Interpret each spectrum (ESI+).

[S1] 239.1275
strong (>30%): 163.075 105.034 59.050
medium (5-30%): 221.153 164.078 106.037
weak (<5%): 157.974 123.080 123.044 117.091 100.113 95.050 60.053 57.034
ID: Likely formula C13H18O4 ([M+H]+, ion C13H19O4+). Class: Benzene and substituted derivatives. Retention time: 3.8 min.
Peak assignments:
  m/z 163.075 C10H11O2+ loss of C3H8O2
  m/z 105.034 C7H5O+
  m/z 59.050 C3H7O+
Structure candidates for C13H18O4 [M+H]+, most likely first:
  1-(1-hydroxypropan-2-yloxy)propan-2-yl benzoate, CC(CO)OCC(C)OC(=O)c1ccccc1 (0.05)
  3-(3-hydroxypropoxy)propyl benzoate, O=C(OCCCOCCCO)c1ccccc1 (0.04)
  1-(2-hydroxypropoxy)propan-2-yl benzoate, CC(O)COCC(C)OC(=O)c1ccccc1 (0.03)
  other (0.88)

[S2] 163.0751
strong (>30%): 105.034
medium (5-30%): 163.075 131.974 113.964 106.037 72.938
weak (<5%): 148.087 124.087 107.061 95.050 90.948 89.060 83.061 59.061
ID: Composition C10H11O2+; not identified further. Possibly formed in the source. Retention time: 5.5 min.
Peak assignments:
  m/z 163.075 C10H11O2+ precursor
  m/z 105.034 C7H5O+ loss of C3H6O

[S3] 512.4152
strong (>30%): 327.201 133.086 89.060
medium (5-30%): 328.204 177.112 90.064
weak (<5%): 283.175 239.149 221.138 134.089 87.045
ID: Likely formula C26H54O8 ([M+NH4]+, ion C26H58NO8+). Class: Organooxygen compounds. Retention time: 5.9 min.
Peak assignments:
  m/z 327.201 C14H31O8+
  m/z 177.112 C8H17O4+
  m/z 133.086 C6H13O3+
  m/z 89.060 C4H9O2+
Structure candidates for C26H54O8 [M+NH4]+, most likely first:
  Dodecylheptaglycol, CCCCCCCCCCCCOCCOCCOCCOCCOCCOCCOCCO (0.30)
  CCCCCCCCCCC(C)OCCOCCOCCOCCOCCOCCOCCO (in silico) (0.05)
  other (0.65)

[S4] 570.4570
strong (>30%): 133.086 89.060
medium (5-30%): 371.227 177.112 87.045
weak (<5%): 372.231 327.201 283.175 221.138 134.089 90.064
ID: Likely formula C29H60O9 ([M+NH4]+, ion C29H64NO9+). Class: Organooxygen compounds. Retention time: 6.1 min.
Peak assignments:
  m/z 371.227 C16H35O9+
  m/z 177.112 C8H17O4+
  m/z 133.086 C6H13O3+
  m/z 89.060 C4H9O2+
  m/z 87.045 C4H7O2+
Structure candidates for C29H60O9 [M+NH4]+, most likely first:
  CCCCCCCCCCCC(C)OCCOCCOCCOCCOCCOCCOCCOCCO (0.26)
  CCCCCCCCCCCCCOCCOCCOCCOCCOCCOCCOCCOCCO (0.14)
  CCCCCCCCCCC(CC)OCCOCCOCCOCCOCCOCCOCCOCCO (in silico) (0.04)
  CCCCCCC(CCCCCC)OCCOCCOCCOCCOCCOCCOCCOCCO (in silico) (0.03)
  other (0.53)

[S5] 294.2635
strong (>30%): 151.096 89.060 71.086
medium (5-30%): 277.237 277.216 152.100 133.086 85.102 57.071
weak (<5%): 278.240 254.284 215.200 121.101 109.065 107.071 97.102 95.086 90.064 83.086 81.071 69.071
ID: Likely formula C15H32O4 ([M+NH4]+, ion C15H36NO4+). Class: Organooxygen compounds. Retention time: 5.0 min.
Peak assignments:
  m/z 277.237 C15H33O4+ loss of NH3
  m/z 151.096 C6H15O4+
  m/z 107.071 C4H11O3+
  m/z 85.102 C6H13+
  m/z 71.086 C5H11+
  m/z 57.071 C4H9+
Structure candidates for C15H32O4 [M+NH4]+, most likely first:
  2-[2-(2-nonoxyethoxy)ethoxy]ethanol, CCCCCCCCCOCCOCCOCCO (0.49)
  2-[2-[2-(7-methyloctoxy)ethoxy]ethoxy]ethanol, CC(C)CCCCCCOCCOCCOCCO (0.04)
  2-[2-[2-(6-methyloctoxy)ethoxy]ethoxy]ethanol, CCC(C)CCCCCOCCOCCOCCO (0.04)
  other (0.43)

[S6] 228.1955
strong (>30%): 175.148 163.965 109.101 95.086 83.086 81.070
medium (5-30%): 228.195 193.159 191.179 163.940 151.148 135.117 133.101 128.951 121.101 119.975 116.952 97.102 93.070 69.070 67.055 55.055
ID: Composition C13H26NO2+; not identified further. Retention time: 4.8 min.
Peak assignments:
  m/z 228.195 C13H26NO2+ precursor
  m/z 193.159 C13H21O+ loss of H2O + NH3
  m/z 175.148 C13H19+ loss of 2 H2O + NH3
  m/z 151.148 C11H19+ loss of C2H7NO2
  m/z 135.117 C10H15+ loss of C3H11NO2
  m/z 133.101 C10H13+ loss of C3H13NO2
  m/z 121.101 C9H13+
  m/z 109.101 C8H13+
  m/z 97.102 C7H13+
  m/z 95.086 C7H11+
  m/z 93.070 C7H9+
  m/z 83.086 C6H11+
  m/z 81.070 C6H9+
  m/z 69.070 C5H9+
  m/z 67.055 C5H7+
  m/z 55.055 C4H7+

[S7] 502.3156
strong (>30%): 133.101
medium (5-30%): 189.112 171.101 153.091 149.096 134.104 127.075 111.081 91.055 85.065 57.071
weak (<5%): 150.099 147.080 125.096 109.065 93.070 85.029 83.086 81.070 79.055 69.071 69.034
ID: Level 3: C29H40O6 | [M+NH4]+ | C1(CCC)OC(c2ccc(CCC)cc2)OC2C(C(O)CO)OC(c3ccc(CCC)cc3)OC12 or isomer. Belongs to Benzene and substituted derivatives. Retention time: 6.2 min.
Peak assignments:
  m/z 189.112 C9H17O4+
  m/z 171.101 C9H15O3+
  m/z 153.091 C9H13O2+
  m/z 149.096 C10H13O+
  m/z 147.080 C10H11O+
  m/z 133.101 C10H13+
  m/z 109.065 C7H9O+
  m/z 91.055 C7H7+
  m/z 85.065 C5H9O+
  m/z 79.055 C6H7+

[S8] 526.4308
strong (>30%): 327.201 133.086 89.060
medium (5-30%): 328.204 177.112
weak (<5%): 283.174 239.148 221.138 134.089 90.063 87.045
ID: Likely formula C27H56O8 ([M+NH4]+, ion C27H60NO8+). Class: Organooxygen compounds. Retention time: 6.2 min.
Structure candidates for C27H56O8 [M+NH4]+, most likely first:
  CCCCCCCCCCCCCOCCOCCOCCOCCOCCOCCOCCO (0.19)
  CCCCCCCCCCCC(C)OCCOCCOCCOCCOCCOCCOCCO (in silico) (0.10)
  other (0.71)

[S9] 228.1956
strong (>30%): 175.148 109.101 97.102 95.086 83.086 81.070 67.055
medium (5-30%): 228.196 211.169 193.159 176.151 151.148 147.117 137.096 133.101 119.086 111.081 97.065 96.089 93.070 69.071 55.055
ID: Composition C13H26NO2+; not identified further. Class: Fatty Acyls. Retention time: 4.1 min.
Peak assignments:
  m/z 228.196 C13H26NO2+ precursor
  m/z 211.169 C13H23O2+ loss of NH3
  m/z 193.159 C13H21O+ loss of H2O + NH3
  m/z 175.148 C13H19+ loss of 2 H2O + NH3
  m/z 151.148 C11H19+ loss of C2H7NO2
  m/z 147.117 C11H15+ loss of C2H11NO2
  m/z 133.101 C10H13+ loss of C3H13NO2
  m/z 119.086 C9H11+
  m/z 111.081 C7H11O+
  m/z 109.101 C8H13+
  m/z 97.102 C7H13+
  m/z 97.065 C6H9O+
  m/z 95.086 C7H11+
  m/z 93.070 C7H9+
  m/z 83.086 C6H11+
  m/z 81.070 C6H9+
  m/z 69.071 C5H9+
  m/z 67.055 C5H7+
  m/z 55.055 C4H7+

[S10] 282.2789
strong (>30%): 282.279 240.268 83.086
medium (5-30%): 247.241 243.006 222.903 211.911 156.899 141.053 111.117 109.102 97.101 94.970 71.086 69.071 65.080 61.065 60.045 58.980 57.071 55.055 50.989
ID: Composition C18H36NO+; not identified further. Retention time: 6.0 min.
Peak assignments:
  m/z 282.279 C18H36NO+ precursor
  m/z 240.268 C16H34N+ loss of C2H2O
  m/z 111.117 C8H15+
  m/z 109.102 C8H13+
  m/z 97.101 C7H13+
  m/z 83.086 C6H11+
  m/z 71.086 C5H11+
  m/z 69.071 C5H9+
  m/z 61.065 C3H9O+
  m/z 60.045 C2H6NO+
  m/z 57.071 C4H9+
  m/z 55.055 C4H7+
Structure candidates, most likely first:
  N-[(E)-hexadec-2-enyl]acetamide, CCCCCCCCCCCCCC=CCNC(C)=O as [M+H]+ (0.44)
  N-[(2S,3R)-3-hydroxyhexadecan-2-yl]acetamide, CCCCCCCCCCCCCC(O)C(C)NC(C)=O as [M+H-H2O]+ (0.08)
  other (0.48)

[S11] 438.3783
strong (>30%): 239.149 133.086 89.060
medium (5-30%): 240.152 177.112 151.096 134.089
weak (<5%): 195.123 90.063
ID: Likely formula C23H48O6 ([M+NH4]+, ion C23H52NO6+). Class: Organooxygen compounds. Retention time: 6.2 min.
Peak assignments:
  m/z 239.149 C10H23O6+
  m/z 195.123 C8H19O5+
  m/z 151.096 C6H15O4+
Structure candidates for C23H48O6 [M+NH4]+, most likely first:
  2-[2-[2-[2-(2-tridecoxyethoxy)ethoxy]ethoxy]ethoxy]ethanol, CCCCCCCCCCCCCOCCOCCOCCOCCOCCO (0.13)
  CCCCCCCCCCCC(C)OCCOCCOCCOCCOCCO (in silico) (0.08)
  CCCCCCCC(CCCCC)OCCOCCOCCOCCOCCO (0.03)
  other (0.76)

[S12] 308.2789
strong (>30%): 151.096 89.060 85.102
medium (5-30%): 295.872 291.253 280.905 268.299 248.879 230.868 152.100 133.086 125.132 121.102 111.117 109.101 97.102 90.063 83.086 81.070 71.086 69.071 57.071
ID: Likely formula C16H34O4 ([M+NH4]+, ion C16H38NO4+). Class: Organooxygen compounds. Retention time: 5.4 min.
Peak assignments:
  m/z 291.253 C16H35O4+ loss of NH3
  m/z 151.096 C6H15O4+
  m/z 125.132 C9H17+
  m/z 121.102 C9H13+
  m/z 111.117 C8H15+
  m/z 109.101 C8H13+
  m/z 97.102 C7H13+
  m/z 85.102 C6H13+
  m/z 83.086 C6H11+
  m/z 81.070 C6H9+
  m/z 71.086 C5H11+
  m/z 69.071 C5H9+
  m/z 57.071 C4H9+
Structure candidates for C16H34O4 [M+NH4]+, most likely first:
  2-[2-(2-decoxyethoxy)ethoxy]ethanol, CCCCCCCCCCOCCOCCOCCO (0.49)
  2-[2-[2-(8-methylnonoxy)ethoxy]ethoxy]ethanol, CC(C)CCCCCCCOCCOCCOCCO (0.14)
  2-[2-[2-(3-methylnonoxy)ethoxy]ethoxy]ethanol, CCCCCCC(C)CCOCCOCCOCCO (0.06)
  2-[2-[2-(7-methylnonoxy)ethoxy]ethoxy]ethanol, CCC(C)CCCCCCOCCOCCOCCO (0.04)
  other (0.27)

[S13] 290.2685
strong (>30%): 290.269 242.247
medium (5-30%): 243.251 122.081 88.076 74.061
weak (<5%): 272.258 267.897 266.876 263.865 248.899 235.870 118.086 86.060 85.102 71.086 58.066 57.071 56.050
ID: Likely formula C16H35NO3 ([M+H]+, ion C16H36NO3+). Class: Organonitrogen compounds. Retention time: 4.4 min.
Peak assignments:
  m/z 290.269 C16H36NO3+ precursor
  m/z 242.247 C15H32NO+ loss of CH4O2
  m/z 122.081 C4H12NO3+
  m/z 118.086 C5H12NO2+
  m/z 88.076 C4H10NO+
  m/z 86.060 C4H8NO+
  m/z 74.061 C3H8NO+
  m/z 71.086 C5H11+
  m/z 58.066 C3H8N+
  m/z 57.071 C4H9+
  m/z 56.050 C3H6N+
Structure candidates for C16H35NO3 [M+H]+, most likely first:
  N,N-bis(2-hydroxyethyl)dodecan-1-amine oxide, CCCCCCCCCCCC[N+]([O-])(CCO)CCO (0.49)
  other (0.51)

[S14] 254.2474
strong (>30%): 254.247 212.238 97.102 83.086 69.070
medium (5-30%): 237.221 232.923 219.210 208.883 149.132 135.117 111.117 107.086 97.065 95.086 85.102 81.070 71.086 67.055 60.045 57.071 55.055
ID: Composition C16H32NO+; not identified further. Retention time: 6.0 min.
Peak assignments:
  m/z 254.247 C16H32NO+ precursor
  m/z 237.221 C16H29O+ loss of NH3
  m/z 219.210 C16H27+ loss of H2O + NH3
  m/z 212.238 C14H30N+ loss of C2H2O
  m/z 135.117 C10H15+
  m/z 111.117 C8H15+
  m/z 107.086 C8H11+
  m/z 97.102 C7H13+
  m/z 97.065 C6H9O+
  m/z 95.086 C7H11+
  m/z 85.102 C6H13+
  m/z 83.086 C6H11+
  m/z 81.070 C6H9+
  m/z 71.086 C5H11+
  m/z 69.070 C5H9+
  m/z 67.055 C5H7+
  m/z 60.045 C2H6NO+
  m/z 57.071 C4H9+
  m/z 55.055 C4H7+

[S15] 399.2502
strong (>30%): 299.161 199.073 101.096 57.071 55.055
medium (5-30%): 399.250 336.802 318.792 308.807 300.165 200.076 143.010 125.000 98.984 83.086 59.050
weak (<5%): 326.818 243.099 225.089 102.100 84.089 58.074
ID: C18H39O7P, seen as [M+H]+; assigned to Tri(butoxyethyl)phosphate, CCCCOCCOP(=O)(OCCOCCCC)OCCOCCCC. Class: Organic phosphoric acids and derivatives. Retention time: 5.5 min.
Peak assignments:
  m/z 399.250 C18H40O7P+ precursor
  m/z 299.161 C12H28O6P+ (*OP(=O)(OCCOCCCC)OCCOCCCC)
  m/z 199.073 C6H16O5P+
  m/z 143.010 C2H8O5P+
  m/z 125.000 C2H6O4P+
  m/z 101.096 C6H13O+ (*CCOCCCC)
  m/z 98.984 H4O4P+
  m/z 83.086 C6H11+
  m/z 59.050 C3H7O+
  m/z 57.071 C4H9+ (*CCCC)
  m/z 55.055 C4H7+
Structure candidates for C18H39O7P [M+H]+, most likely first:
  Tri(butoxyethyl)phosphate, CCCCOCCOP(=O)(OCCOCCCC)OCCOCCCC (0.96)
  other (0.04)

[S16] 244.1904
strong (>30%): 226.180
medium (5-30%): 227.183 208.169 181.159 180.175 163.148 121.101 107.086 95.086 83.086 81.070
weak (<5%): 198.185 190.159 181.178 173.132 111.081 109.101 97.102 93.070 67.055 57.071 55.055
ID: Likely formula C13H25NO3 ([M+H]+, ion C13H26NO3+). Class: Fatty Acyls. Retention time: 3.8 min.
Peak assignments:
  m/z 226.180 C13H24NO2+ loss of H2O
  m/z 208.169 C13H22NO+ loss of 2 H2O
  m/z 198.185 C12H24NO+ loss of CH2O2
  m/z 181.159 C12H21O+ loss of CH5NO2
  m/z 180.175 C12H22N+ loss of CH2O2 + H2O
  m/z 173.132 C13H17+ loss of H9NO3
  m/z 163.148 C12H19+ loss of CH7NO3
  m/z 121.101 C9H13+
  m/z 107.086 C8H11+
  m/z 97.102 C7H13+
  m/z 95.086 C7H11+
  m/z 83.086 C6H11+
  m/z 81.070 C6H9+
Structure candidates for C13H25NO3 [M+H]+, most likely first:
  13-amino-13-oxotridecanoic acid, NC(=O)CCCCCCCCCCCC(=O)O (in silico) (0.21)
  other (0.79)

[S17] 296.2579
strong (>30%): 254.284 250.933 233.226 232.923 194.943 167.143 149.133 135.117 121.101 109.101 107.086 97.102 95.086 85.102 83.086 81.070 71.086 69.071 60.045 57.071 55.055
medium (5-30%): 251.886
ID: Composition C18H34NO2+; not identified further. Retention time: 5.4 min.
Peak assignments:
  m/z 233.226 C17H29+ loss of CH5NO2
  m/z 167.143 C11H19O+
  m/z 149.133 C11H17+
  m/z 135.117 C10H15+
  m/z 121.101 C9H13+
  m/z 109.101 C8H13+
  m/z 107.086 C8H11+
  m/z 97.102 C7H13+
  m/z 95.086 C7H11+
  m/z 85.102 C6H13+
  m/z 83.086 C6H11+
  m/z 81.070 C6H9+
  m/z 71.086 C5H11+
  m/z 69.071 C5H9+
  m/z 60.045 C2H6NO+
  m/z 57.071 C4H9+
  m/z 55.055 C4H7+

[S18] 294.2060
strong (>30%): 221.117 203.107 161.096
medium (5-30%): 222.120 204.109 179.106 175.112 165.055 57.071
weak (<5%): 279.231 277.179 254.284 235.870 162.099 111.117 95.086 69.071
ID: Composition C17H28NO3+; not identified further. Retention time: 5.5 min.
Peak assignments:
  m/z 221.117 C13H17O3+ loss of C4H11N
  m/z 179.106 C11H15O2+
  m/z 175.112 C12H15O+
  m/z 165.055 C9H9O3+
  m/z 161.096 C11H13O+
  m/z 57.071 C4H9+

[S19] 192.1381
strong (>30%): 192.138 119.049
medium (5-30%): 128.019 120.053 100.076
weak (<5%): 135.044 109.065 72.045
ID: Composition C12H18NO+; not identified further. Class: Benzene and substituted derivatives. Retention time: 3.9 min.
Peak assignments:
  m/z 192.138 C12H18NO+ precursor
  m/z 119.049 C8H7O+ loss of C4H11N
  m/z 100.076 C5H10NO+ loss of C7H8

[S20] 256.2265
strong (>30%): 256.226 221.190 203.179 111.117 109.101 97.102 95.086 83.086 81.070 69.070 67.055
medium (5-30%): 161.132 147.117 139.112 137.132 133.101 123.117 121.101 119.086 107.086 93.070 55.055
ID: Composition C15H30NO2+; not identified further. Retention time: 4.8 min.
Peak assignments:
  m/z 256.226 C15H30NO2+ precursor
  m/z 221.190 C15H25O+ loss of H2O + NH3
  m/z 203.179 C15H23+ loss of 2 H2O + NH3
  m/z 161.132 C12H17+ loss of C3H13NO2
  m/z 139.112 C9H15O+
  m/z 137.132 C10H17+
  m/z 133.101 C10H13+
  m/z 123.117 C9H15+
  m/z 121.101 C9H13+
  m/z 119.086 C9H11+
  m/z 111.117 C8H15+
  m/z 109.101 C8H13+
  m/z 107.086 C8H11+
  m/z 97.102 C7H13+
  m/z 95.086 C7H11+
  m/z 93.070 C7H9+
  m/z 83.086 C6H11+
  m/z 81.070 C6H9+
  m/z 69.070 C5H9+
  m/z 67.055 C5H7+
  m/z 55.055 C4H7+

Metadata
Organism: Homo sapiens
MS platform: Q Exactive
Study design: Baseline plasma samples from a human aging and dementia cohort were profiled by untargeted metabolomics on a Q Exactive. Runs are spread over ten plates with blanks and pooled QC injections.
Material: blood plasma
Data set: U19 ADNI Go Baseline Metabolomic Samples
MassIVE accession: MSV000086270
